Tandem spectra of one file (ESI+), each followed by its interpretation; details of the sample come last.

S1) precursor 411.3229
191.1054(999) = C12H15O2+
173.0950(700) = C12H13O+
411.3226(454) = C28H43O2+ precursor
393.3123(373) = C28H41O+ loss of H2O
175.1106(232) = C12H15O+
215.1416(94) = C15H19O+ loss of C13H24O
213.1259(90) = C15H17O+ loss of C13H26O
83.0851(89) = C6H11+
81.0695(59) = C6H9+
343.1292(59)
Annotation: Composition C28H43O2+; not identified further. Class: Steroids and steroid derivatives. (p = 1.00). RT 11.5 min.

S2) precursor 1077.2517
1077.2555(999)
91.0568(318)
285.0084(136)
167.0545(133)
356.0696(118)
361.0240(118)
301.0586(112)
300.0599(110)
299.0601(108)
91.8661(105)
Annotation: No annotation. RT 11.6 min.

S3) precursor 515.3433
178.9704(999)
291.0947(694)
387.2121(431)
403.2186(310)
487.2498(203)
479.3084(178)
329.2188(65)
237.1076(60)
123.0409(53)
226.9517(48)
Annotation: Unassigned. RT 11.7 min.

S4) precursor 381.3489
381.3493(999) = C28H45+ precursor
147.1158(411) = C11H15+
161.1315(403) = C12H17+
109.1005(381) = C8H13+
81.0695(358) = C6H9+
95.0850(350) = C7H11+
135.1160(271) = C10H15+
175.1470(231) = C13H19+
159.1158(213) = C12H15+
149.1317(188) = C11H17+
Annotation: Composition C28H45+; not identified further. Class: Steroids and steroid derivatives. (p = 0.98). RT 11.2 min.

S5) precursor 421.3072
421.3092(999) = C29H41O2+ precursor
83.0851(525) = C6H11+
199.1103(368) = C14H15O+
237.1259(291) = C17H17O+ loss of C12H24O
281.1519(206) = C19H21O2+ loss of C10H20
403.2973(192) = C29H39O+ loss of H2O
265.1571(174) = C19H21O+ loss of C10H20O
263.1412(110) = C19H19O+ loss of C10H22O
173.0950(98) = C12H13O+
97.1006(87) = C7H13+
Annotation: Composition C29H41O2+; not identified further. (p = 0.94). RT 11.2 min.

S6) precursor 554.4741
90.0544(999) = C3H8NO2+
312.2512(454) = C18H34NO3+
330.2616(180) = C18H36NO4+
76.0390(82) = C2H6NO2+
83.0851(71) = C6H11+
109.1004(68) = C8H13+
135.1158(66) = C10H15+
95.0849(64) = C7H11+
121.1003(62) = C9H13+
97.1005(60) = C7H13+
Annotation: Composition C33H64NO5+; not identified further. Class: Carboxylic acids and derivatives. (p = 1.00). RT 11.9 min.

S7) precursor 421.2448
196.9961(999) = C6H7NaO4P+
309.1207(475) = C14H23NaO4P+ loss of C8H16
337.1335(127)
265.1564(122)
83.0850(115) = C6H11+
261.1259(82)
146.9811(72) = C2H5NaO4P+
321.1421(71)
301.1567(68)
403.2970(60)
Annotation: Ion C22H39NaO4P+, likely [M+Na]+ of C22H39O4P; structure open. Class: Organic phosphoric acids and derivatives. Another ion of the same compound would help confirm this. (p = 0.91). RT 11.4 min.

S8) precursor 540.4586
76.0390(999) = C2H6NO2+
312.2512(675) = C18H34NO3+
237.2197(283) = C16H29O+
330.2617(217) = C18H36NO4+
121.1003(198) = C9H13+
135.1158(165) = C10H15+
83.0851(164) = C6H11+
97.1005(145) = C7H13+
219.2093(136) = C16H27+
95.0849(121) = C7H11+
Annotation: Composition C32H62NO5+; not identified further. Class: Carboxylic acids and derivatives. (p = 1.00). RT 11.3 min.

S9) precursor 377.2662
261.1833(999) = C17H25O2+ loss of C6H12O2
345.2401(144) = C22H33O3+ loss of CH4O
85.0632(136)
191.1053(126) = C12H15O2+ loss of C11H22O2
377.2675(95) = C23H37O4+ precursor
135.1158(76) = C10H15+
231.1575(61) = C12H23O4+ loss of C11H14
153.1264(49) = C10H17O+
203.1419(32)
109.0640(31)
Annotation: Ion C23H37O4+, likely [M+H]+ of C23H36O4; structure open. (p = 0.90). RT 11.2 min.

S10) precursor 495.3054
132.0536(999)
341.2065(733) = C20H30NaO3+ loss of C9H14O2
465.2943(723) = C28H42NaO4+ loss of CH2O
231.0976(484) = C12H16NaO3+
173.0926(431) = C10H14NaO+
386.2402(252) = C22H35NaO4+•
343.1869(196)
313.1745(170) = C18H26NaO3+ loss of C11H18O2
371.2174(165) = C21H32NaO4+ loss of C8H12O
385.2335(156) = C22H34NaO4+ loss of C7H10O
Annotation: Ion C29H44NaO5+, likely [M+Na]+ of C29H44O5; structure open. (p = 0.91). RT 11.7 min.

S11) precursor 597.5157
90.0544(999) = C3H8NO2+
312.2513(654) = C18H34NO3+
330.2617(280) = C18H36NO4+
223.2042(69) = C15H27O+
109.1004(67) = C8H13+
121.1003(60) = C9H13+
149.1315(57) = C11H17+
83.0850(55) = C6H11+
135.1158(54) = C10H15+
95.0849(54) = C7H11+
Annotation: Composition C35H69N2O5+; not identified further. Class: Carboxylic acids and derivatives. (p = 0.94). RT 11.9 min.

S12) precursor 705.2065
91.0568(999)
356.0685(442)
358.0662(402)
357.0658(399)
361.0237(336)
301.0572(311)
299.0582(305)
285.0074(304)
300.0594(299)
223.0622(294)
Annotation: No annotation. RT 11.8 min.

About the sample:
Source given for the study: environmental samples
Instrument: Q Exactive
Material: seawater dissolved organic matter
Bloom: 3
Setting: BEAST 2018 mesocosm experiment
Extract: PPL solid-phase extraction
Project: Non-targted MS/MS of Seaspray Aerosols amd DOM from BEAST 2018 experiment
